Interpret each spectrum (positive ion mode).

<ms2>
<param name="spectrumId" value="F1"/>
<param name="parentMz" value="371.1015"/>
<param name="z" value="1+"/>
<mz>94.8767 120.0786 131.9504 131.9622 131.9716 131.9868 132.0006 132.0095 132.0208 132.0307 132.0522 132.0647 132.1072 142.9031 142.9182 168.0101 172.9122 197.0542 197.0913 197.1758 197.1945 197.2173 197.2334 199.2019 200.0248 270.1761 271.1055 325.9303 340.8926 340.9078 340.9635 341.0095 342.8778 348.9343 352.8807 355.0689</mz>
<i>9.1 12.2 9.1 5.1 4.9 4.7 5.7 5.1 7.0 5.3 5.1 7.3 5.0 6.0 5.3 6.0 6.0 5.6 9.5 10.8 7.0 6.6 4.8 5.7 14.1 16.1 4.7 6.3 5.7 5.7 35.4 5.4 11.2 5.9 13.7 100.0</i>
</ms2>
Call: No annotation. Observed at 173 s.

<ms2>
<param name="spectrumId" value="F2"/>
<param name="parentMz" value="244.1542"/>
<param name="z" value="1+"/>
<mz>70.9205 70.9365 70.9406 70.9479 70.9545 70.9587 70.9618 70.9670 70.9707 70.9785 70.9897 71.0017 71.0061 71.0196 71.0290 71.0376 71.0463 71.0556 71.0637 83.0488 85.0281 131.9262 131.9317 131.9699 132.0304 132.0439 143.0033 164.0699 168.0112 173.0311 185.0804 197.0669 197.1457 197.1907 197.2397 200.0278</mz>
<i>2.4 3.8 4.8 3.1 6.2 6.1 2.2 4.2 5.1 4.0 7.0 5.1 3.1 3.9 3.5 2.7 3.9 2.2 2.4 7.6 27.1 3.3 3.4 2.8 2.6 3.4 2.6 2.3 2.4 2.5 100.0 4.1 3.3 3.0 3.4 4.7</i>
<ann>"" "" "" "" "" "" "" "" "" "" "" "" "" "" "" "" "" "" "" "C5H7O+" "C4H5O2+" "" "" "" "" "" "" "" "" "" "C9H13O4+ (C3H9N lost)" "" "" "" "" ""</ann>
</ms2>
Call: Composition C12H22NO4+; not identified further. Observed at 250 s.

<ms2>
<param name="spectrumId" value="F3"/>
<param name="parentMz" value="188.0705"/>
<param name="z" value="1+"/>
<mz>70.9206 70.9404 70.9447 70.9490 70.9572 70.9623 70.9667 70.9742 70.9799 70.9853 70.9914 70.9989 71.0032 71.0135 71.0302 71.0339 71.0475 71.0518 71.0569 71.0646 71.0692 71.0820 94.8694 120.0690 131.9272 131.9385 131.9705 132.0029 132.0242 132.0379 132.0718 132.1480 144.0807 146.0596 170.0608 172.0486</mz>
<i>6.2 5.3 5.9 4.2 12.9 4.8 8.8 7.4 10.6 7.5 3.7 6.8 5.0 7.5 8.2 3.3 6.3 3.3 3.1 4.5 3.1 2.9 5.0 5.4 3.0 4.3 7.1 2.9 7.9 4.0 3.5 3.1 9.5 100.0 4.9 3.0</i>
<ann>"" "" "" "" "" "" "" "" "" "" "" "" "" "C3H3O2+" "" "" "" "" "" "" "" "" "" "" "" "" "" "" "" "" "" "" "C10H10N+ (CO2 lost)" "C9H8NO+ (C2H2O lost)" "" ""</ann>
</ms2>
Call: Composition C11H10NO2+; not identified further. Observed at 263 s.

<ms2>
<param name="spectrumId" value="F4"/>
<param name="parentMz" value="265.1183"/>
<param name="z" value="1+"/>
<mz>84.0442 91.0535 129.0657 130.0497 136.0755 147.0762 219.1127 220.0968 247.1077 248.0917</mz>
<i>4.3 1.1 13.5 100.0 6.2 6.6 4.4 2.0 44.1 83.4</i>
<ann>"C4H6NO+" "C7H7+" "C5H9N2O2+" "C5H8NO3+" "C8H10NO+" "C5H11N2O3+" "" "" "C13H15N2O3+ (H2O lost)" "C13H14NO4+ (NH3 lost)"</ann>
</ms2>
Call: [M+H]+ of C13H16N2O4. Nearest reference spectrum Phenylacetylglutamine, NC(=O)CCC(NC(=O)Cc1ccccc1)C(=O)O; the fit is partial, so an isomer is as likely. Observed at 289 s.

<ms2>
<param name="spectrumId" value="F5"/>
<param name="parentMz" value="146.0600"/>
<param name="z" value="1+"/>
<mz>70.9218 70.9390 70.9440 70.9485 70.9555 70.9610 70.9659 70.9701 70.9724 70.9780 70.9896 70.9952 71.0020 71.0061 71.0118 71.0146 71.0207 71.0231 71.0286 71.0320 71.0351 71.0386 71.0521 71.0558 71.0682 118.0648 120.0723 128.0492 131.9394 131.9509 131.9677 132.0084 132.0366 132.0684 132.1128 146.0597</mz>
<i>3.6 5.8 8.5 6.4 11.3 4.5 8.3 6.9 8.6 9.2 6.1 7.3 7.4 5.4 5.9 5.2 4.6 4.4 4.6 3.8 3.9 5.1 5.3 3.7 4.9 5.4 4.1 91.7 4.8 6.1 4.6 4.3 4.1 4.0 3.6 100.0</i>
<ann>"" "" "" "" "" "" "" "" "" "" "" "" "" "" "" "" "" "" "" "" "" "" "" "" "" "C8H8N+ (CO lost)" "" "C9H6N+ (H2O lost)" "" "" "" "" "" "" "" "C9H8NO+ precursor"</ann>
</ms2>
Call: Composition C9H8NO+; not identified further. Observed at 319 s.

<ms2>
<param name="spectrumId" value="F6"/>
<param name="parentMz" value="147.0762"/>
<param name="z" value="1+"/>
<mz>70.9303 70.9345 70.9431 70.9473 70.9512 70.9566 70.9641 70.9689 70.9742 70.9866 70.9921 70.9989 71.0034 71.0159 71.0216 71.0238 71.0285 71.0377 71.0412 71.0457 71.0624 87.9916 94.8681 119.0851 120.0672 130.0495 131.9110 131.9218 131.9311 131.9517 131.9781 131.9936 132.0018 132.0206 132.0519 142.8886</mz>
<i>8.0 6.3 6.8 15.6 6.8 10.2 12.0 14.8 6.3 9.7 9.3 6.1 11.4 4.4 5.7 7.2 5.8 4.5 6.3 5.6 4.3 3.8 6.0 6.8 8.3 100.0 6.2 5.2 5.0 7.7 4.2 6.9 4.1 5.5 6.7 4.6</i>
<ann>"" "" "" "" "" "" "" "" "" "" "" "" "" "" "" "C2H3N2O+ (C3H8O2 lost)" "" "" "" "" "" "" "" "" "" "C5H8NO3+ (NH3 lost)" "" "" "" "" "" "" "" "" "" ""</ann>
</ms2>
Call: Composition C5H11N2O3+; not identified further. Observed at 321 s.
Possible structures for C5H7NO3 [M+NH4]+ (probability): dimethadione, CC1(C)OC(=O)N=C1O, p=0.10 | something else, p=0.90

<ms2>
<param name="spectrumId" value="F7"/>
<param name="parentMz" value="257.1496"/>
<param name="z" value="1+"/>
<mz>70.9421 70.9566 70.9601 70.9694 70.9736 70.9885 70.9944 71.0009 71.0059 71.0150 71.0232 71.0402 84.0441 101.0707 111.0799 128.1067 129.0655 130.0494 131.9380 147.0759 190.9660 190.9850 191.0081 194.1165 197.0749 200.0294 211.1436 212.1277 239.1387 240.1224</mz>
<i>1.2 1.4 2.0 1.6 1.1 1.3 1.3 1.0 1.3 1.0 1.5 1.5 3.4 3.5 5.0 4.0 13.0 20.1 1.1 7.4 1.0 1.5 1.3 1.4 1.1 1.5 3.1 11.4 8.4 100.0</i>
<ann>"" "" "" "" "" "" "" "" "" "" "" "" "" "" "C7H11O+" "C7H14NO+" "C5H9N2O2+" "C5H8NO3+" "" "C5H11N2O3+" "" "" "" "" "" "" "" "C11H18NO3+ (CH3NO lost)" "C12H19N2O3+ (H2O lost)" "C12H18NO4+ (NH3 lost)"</ann>
</ms2>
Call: Likely formula C12H20N2O4 ([M+H]+, ion C12H21N2O4+). Observed at 342 s.

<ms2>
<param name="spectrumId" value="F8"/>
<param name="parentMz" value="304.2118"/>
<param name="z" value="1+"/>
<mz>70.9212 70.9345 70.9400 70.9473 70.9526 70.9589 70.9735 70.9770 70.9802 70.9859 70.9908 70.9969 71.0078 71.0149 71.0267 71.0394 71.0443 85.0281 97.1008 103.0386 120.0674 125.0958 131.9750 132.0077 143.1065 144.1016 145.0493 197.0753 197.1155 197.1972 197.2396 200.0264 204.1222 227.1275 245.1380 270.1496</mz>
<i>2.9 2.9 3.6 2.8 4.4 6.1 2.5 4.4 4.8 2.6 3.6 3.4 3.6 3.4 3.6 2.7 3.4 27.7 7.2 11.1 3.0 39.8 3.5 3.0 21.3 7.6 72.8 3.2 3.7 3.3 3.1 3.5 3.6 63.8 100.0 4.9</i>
<ann>"" "" "" "" "" "" "" "" "" "" "" "" "" "" "" "" "" "C4H5O2+" "C7H13+" "C4H7O3+" "" "C8H13O+" "" "" "C8H15O2+" "C7H14NO2+" "C6H9O4+" "" "" "" "" "" "" "C12H19O4+ (C3H11NO lost)" "C12H21O5+ (C3H9N lost)" ""</ann>
</ms2>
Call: Composition C15H30NO5+; not identified further. Observed at 347 s.

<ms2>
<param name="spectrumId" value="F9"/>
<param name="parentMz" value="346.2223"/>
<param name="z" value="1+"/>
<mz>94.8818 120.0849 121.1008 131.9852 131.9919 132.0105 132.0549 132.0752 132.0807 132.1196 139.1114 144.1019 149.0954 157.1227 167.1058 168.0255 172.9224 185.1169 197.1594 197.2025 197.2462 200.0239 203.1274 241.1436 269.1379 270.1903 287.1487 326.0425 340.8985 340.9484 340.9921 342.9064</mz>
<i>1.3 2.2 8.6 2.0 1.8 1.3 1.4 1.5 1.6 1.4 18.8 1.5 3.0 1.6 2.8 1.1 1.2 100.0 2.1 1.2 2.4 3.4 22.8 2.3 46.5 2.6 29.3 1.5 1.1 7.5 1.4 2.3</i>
<ann>"" "" "C9H13+" "" "" "" "" "" "" "" "C9H15O+" "" "" "" "" "" "" "C10H17O3+" "" "" "" "" "C10H19O4+" "" "C14H21O5+ (C3H11NO lost)" "" "C14H23O6+ (C3H9N lost)" "" "" "" "" ""</ann>
</ms2>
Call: Composition C17H32NO6+; not identified further. Observed at 356 s.

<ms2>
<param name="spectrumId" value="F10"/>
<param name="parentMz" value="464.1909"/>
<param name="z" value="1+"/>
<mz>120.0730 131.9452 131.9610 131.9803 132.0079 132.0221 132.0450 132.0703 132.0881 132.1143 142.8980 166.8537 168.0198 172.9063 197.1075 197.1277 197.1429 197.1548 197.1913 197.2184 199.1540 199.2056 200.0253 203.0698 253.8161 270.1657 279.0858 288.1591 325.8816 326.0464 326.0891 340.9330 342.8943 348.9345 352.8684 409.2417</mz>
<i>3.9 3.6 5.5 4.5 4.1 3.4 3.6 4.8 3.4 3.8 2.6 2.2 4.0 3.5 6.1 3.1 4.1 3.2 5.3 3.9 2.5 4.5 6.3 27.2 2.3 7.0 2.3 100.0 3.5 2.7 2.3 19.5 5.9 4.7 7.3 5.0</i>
<ann>"" "" "" "" "" "" "" "" "" "" "" "" "" "" "" "" "" "" "" "" "" "" "" "C12H11O3+" "" "" "" "C17H22NO3+" "" "" "" "" "" "" "" ""</ann>
</ms2>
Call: Composition C23H30NO9+; not identified further. Observed at 418 s.
Possible structures for C23H29NO9 [M+H]+ (probability): CN1CCC23c4c5ccc(O)c4OC2C(OC2OC(C(=O)O)C(O)C(O)C2O)CCC3C1C5, p=0.10 | something else, p=0.90

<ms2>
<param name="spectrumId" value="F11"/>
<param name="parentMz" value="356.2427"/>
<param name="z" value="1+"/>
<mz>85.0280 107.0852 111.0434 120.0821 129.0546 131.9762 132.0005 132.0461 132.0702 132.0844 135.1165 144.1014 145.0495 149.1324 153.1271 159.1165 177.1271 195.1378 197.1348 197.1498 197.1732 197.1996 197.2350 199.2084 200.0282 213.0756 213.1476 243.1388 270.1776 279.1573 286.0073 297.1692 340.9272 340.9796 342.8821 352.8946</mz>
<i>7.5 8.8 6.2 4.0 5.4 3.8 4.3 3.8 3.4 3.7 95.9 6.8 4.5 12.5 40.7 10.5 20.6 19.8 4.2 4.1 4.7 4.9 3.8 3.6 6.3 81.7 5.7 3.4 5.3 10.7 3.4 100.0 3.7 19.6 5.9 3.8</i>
<ann>"C4H5O2+" "C8H11+" "C6H7O2+" "" "C6H9O3+" "" "" "" "" "" "C10H15+" "C7H14NO2+" "C6H9O4+" "C11H17+" "C10H17O+" "C12H15+" "C12H17O+" "C12H19O2+" "" "" "" "" "" "" "" "C10H13O5+" "C12H21O3+" "" "" "" "" "C16H25O5+ (C3H9N lost)" "" "" "" ""</ann>
</ms2>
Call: Composition C19H34NO5+; not identified further. Observed at 453 s.

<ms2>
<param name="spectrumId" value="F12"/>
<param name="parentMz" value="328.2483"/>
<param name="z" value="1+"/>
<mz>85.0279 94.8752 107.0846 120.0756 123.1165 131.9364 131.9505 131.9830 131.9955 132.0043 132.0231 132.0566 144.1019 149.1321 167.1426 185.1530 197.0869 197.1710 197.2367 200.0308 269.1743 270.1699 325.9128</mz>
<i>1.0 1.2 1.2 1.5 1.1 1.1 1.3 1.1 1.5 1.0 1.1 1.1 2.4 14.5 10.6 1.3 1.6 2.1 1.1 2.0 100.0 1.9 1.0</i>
<ann>"" "" "" "" "" "" "" "" "" "" "" "" "" "C11H17+" "C11H19O+" "" "" "" "" "" "C15H25O4+ (C3H9N lost)" "" ""</ann>
</ms2>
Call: Composition C18H34NO4+; not identified further. Observed at 514 s.

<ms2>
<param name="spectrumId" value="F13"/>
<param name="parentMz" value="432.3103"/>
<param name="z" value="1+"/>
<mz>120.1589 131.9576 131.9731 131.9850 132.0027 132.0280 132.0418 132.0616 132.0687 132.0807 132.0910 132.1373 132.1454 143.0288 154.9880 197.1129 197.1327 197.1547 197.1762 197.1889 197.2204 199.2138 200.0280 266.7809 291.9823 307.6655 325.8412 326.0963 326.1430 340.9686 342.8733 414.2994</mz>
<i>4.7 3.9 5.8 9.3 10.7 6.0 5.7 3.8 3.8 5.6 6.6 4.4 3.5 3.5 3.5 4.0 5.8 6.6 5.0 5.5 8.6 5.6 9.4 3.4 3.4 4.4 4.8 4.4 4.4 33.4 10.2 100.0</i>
<ann>"" "" "" "" "" "C4H6NO4+" "" "" "" "C9H10N+" "" "C7H18NO+" "" "" "" "" "C15H17+" "" "" "C13H25O+" "" "" "" "" "" "" "" "" "" "" "" "C26H40NO3+ (H2O lost)"</ann>
</ms2>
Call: Composition C26H42NO4+; not identified further. Observed at 524 s.

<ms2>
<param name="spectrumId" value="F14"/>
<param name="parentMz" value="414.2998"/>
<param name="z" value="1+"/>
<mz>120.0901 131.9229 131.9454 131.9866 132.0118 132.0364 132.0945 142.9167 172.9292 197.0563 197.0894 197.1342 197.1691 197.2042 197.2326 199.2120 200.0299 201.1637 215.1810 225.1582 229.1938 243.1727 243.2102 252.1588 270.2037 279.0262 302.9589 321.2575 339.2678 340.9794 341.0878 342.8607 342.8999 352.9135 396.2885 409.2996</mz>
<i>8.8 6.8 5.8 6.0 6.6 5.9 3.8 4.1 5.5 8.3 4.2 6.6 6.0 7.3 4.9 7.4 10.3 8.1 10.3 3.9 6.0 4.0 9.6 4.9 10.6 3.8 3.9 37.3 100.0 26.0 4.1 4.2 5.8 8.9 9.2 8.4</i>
<ann>"" "" "" "" "" "" "" "" "" "" "" "" "" "" "" "" "" "C15H21+" "" "" "C17H25+" "" "C18H27+" "C14H22NO3+" "" "" "" "C24H33+ (C2H7NO3 lost)" "C24H35O+ (C2H5NO2 lost)" "" "" "" "" "" "C26H38NO2+ (H2O lost)" ""</ann>
</ms2>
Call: Composition C26H40NO3+; not identified further. Observed at 540 s.

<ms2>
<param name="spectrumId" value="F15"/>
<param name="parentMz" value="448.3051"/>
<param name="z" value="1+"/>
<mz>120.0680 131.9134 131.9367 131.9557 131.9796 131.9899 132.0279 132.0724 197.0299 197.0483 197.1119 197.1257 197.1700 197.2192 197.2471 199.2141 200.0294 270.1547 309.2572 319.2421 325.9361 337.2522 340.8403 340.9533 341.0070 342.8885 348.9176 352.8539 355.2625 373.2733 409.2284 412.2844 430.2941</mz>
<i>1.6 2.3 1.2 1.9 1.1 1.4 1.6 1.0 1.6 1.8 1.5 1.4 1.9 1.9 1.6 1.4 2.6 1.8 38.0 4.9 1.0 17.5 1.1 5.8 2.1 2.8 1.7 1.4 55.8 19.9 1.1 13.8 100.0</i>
<ann>"" "" "" "" "" "" "" "" "" "" "" "" "" "" "" "" "" "" "C23H33+" "C24H31+" "" "C24H33O+" "" "" "" "" "" "" "C24H35O2+ (C2H7NO3 lost)" "C24H37O3+ (C2H5NO2 lost)" "" "C26H38NO3+ (2 H2O lost)" "C26H40NO4+ (H2O lost)"</ann>
</ms2>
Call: Composition C26H42NO5+; not identified further. Likely class: Steroids and steroid derivatives. Observed at 545 s.

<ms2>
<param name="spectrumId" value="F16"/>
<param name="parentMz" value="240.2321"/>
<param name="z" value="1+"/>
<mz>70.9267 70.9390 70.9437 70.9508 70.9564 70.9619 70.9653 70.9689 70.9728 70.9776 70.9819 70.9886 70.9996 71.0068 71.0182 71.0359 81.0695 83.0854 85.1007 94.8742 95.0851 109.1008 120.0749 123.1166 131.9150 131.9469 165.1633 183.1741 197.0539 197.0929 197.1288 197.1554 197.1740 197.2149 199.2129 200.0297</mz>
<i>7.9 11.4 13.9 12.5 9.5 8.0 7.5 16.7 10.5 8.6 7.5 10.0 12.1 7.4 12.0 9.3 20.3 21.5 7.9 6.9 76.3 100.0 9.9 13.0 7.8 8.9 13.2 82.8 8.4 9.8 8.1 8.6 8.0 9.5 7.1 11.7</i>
<ann>"" "" "" "" "" "" "" "" "" "" "" "" "" "" "" "" "C6H9+" "C6H11+" "C6H13+" "" "C7H11+" "C8H13+" "" "C9H15+" "" "" "C12H21+ (C3H9NO lost)" "C12H23O+ (C3H7N lost)" "" "" "" "" "" "" "" ""</ann>
</ms2>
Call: Composition C15H30NO+; not identified further. Observed at 548 s.

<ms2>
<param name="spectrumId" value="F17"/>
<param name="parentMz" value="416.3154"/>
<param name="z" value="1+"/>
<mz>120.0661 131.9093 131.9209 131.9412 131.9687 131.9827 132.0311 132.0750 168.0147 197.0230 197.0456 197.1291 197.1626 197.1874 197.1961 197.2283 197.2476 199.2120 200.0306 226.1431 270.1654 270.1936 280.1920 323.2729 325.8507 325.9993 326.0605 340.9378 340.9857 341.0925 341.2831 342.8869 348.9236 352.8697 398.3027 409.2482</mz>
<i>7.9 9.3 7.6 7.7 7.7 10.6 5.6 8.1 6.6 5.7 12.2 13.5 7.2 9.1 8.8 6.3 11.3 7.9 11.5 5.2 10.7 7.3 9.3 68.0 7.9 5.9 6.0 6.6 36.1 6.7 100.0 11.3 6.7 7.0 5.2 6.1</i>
<ann>"C4H10NO3+" "" "" "" "" "" "" "" "" "" "" "" "" "" "" "" "" "" "" "C12H20NO3+" "" "" "" "C24H35+ (C2H7NO3 lost)" "" "" "" "" "" "" "C24H37O+ (C2H5NO2 lost)" "" "" "" "" ""</ann>
</ms2>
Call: Composition C26H42NO3+; not identified further. Observed at 563 s.

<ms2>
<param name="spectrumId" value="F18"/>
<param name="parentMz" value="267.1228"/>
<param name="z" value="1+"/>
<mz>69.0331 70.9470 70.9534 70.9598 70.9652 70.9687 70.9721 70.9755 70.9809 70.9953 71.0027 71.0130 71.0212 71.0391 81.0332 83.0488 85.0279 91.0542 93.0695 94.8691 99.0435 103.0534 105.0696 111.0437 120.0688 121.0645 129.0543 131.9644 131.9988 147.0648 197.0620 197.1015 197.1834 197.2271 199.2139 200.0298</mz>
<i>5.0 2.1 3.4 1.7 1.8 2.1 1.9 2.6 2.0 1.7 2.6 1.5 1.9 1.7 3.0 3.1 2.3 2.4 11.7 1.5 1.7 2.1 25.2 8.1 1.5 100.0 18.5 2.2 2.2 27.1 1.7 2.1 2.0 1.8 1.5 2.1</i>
<ann>"C4H5O+" "" "" "" "" "" "" "" "" "" "" "" "" "" "" "" "" "" "C7H9+" "" "" "" "C8H9+" "C6H7O2+" "" "C8H9O+" "C6H9O3+" "" "" "C6H11O4+" "" "" "" "" "" ""</ann>
</ms2>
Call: Composition C14H19O5+; not identified further. Observed at 569 s.

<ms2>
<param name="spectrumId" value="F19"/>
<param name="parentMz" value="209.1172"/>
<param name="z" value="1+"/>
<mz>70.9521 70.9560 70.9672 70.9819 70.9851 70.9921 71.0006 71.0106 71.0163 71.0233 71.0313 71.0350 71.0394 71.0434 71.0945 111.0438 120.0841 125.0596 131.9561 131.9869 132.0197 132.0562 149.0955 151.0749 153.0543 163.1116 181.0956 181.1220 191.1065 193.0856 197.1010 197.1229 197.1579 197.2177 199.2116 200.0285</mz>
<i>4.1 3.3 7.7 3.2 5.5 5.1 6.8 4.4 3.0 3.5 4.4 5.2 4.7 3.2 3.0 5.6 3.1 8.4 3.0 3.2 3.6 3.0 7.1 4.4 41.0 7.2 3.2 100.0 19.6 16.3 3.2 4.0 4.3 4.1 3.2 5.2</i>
<ann>"" "" "" "" "" "" "" "" "" "" "" "" "" "" "" "C6H7O2+ (C6H10O lost)" "" "C7H9O2+ (C5H8O lost)" "" "" "" "" "C10H13O+ (C2H4O2 lost)" "C9H11O2+ (C3H6O lost)" "C8H9O3+ (C4H8 lost)" "C11H15O+ (CH2O2 lost)" "" "C11H17O2+ (CO lost)" "C12H15O2+ (H2O lost)" "C11H13O3+ (CH4 lost)" "" "" "" "" "" ""</ann>
</ms2>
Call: Composition C12H17O3+; not identified further. Observed at 580 s.

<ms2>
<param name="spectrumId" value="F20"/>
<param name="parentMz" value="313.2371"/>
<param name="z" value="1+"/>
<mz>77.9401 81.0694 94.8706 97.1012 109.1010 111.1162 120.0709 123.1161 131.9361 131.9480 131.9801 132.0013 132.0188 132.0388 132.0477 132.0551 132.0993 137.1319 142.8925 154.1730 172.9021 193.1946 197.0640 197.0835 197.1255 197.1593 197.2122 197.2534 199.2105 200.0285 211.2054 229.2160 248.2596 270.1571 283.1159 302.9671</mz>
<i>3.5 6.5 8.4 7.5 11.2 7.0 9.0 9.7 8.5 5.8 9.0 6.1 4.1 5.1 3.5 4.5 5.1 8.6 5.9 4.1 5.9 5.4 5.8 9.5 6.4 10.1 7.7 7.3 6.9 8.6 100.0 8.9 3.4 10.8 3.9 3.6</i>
<ann>"" "C6H9+" "" "C7H13+" "C8H13+" "C8H15+" "" "C9H15+" "" "" "" "" "" "" "" "" "" "C10H17+" "" "" "" "C14H25+" "" "" "" "" "" "" "" "" "C14H27O+" "C14H29O2+ (C4H4O2 lost)" "" "" "" ""</ann>
</ms2>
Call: Composition C18H33O4+; not identified further. Observed at 584 s.

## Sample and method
Source: Homo sapiens
Mass spectrometer: LTQ Orbitrap
Method: positive ionization, DDA, LTQ Orbitrap
Treatment: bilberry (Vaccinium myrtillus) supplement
Time: 60 min
Material: urine
Study: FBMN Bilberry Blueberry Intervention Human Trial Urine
